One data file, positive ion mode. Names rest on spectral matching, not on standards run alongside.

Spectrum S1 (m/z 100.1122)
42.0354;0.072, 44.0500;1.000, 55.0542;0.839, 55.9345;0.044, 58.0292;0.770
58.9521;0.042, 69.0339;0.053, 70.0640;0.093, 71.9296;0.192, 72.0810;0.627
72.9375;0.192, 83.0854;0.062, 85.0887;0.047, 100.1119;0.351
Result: Ion C6H14N+, likely [M+H]+ of C6H13N; structure open.
Chance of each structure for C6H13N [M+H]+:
- CC1CCCCN1 (0.13)
- Cyclohexylamine, NC1CCCCC1 (0.06)
- 2,5-dimethylpyrrolidine, CC1CCC(C)N1 (0.03)
- not listed (0.78)
Fragment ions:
- 44.0500 C2H6N+
- 55.0542 C4H7+
- 70.0640 C4H8N+
- 72.0810 C4H10N+
- 83.0854 C6H11+
- 100.1119 precursor

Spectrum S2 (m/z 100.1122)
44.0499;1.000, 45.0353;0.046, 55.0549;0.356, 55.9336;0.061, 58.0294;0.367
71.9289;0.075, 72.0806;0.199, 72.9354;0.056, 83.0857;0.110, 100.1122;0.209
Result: Ion C6H14N+, likely [M+H]+ of C6H13N; structure open.
Chance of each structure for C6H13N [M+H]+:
- CC1CCCCN1 (0.13)
- Cyclohexylamine, NC1CCCCC1 (0.06)
- 2,5-dimethylpyrrolidine, CC1CCC(C)N1 (0.03)
- not listed (0.78)
Fragment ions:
- 44.0499 C2H6N+
- 55.0549 C4H7+
- 72.0806 C4H10N+
- 83.0857 C6H11+
- 100.1122 precursor

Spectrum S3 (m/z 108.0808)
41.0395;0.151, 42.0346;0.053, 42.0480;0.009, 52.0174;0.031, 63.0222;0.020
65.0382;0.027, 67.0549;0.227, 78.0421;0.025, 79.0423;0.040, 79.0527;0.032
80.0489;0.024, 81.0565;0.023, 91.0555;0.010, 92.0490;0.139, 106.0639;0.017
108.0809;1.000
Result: Formula C7H9N, ion [M+H]+. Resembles 2,6-Dimethylpyridine (Cc1cccc(C)n1) but not peak for peak; possibly an isomer. Class: Pyridines and derivatives. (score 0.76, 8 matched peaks).
Fragment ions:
- 41.0395 C3H5+
- 42.0346 C2H4N+
- 65.0382 C5H5+
- 67.0549 C5H7+
- 80.0489 C5H6N+
- 92.0490 C6H6N+
- 108.0809 precursor

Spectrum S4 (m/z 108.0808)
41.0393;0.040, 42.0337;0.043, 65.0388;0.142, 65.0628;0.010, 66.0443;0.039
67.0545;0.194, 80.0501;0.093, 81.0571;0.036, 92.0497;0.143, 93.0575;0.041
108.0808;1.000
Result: Neutral formula C7H9N ([M+H]+); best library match 2,6-Dimethylpyridine, SMILES c1ccc(C)nc1C. Class: Organoheterocyclic compounds > Pyridines and derivatives. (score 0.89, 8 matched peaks).
Fragment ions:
- 41.0393 C3H5+
- 42.0337 C2H4N+
- 65.0388 C5H5+
- 67.0545 C5H7+
- 80.0501 C5H6N+
- 92.0497 C6H6N+
- 93.0575 C6H7N+•
- 108.0808 precursor

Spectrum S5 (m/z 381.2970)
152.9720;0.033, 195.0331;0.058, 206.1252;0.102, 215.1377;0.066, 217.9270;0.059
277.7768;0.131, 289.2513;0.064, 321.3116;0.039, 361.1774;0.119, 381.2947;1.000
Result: No annotation.

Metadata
Source: Homo sapiens
Instrument: 6545 Q-TOF LC/MS
Data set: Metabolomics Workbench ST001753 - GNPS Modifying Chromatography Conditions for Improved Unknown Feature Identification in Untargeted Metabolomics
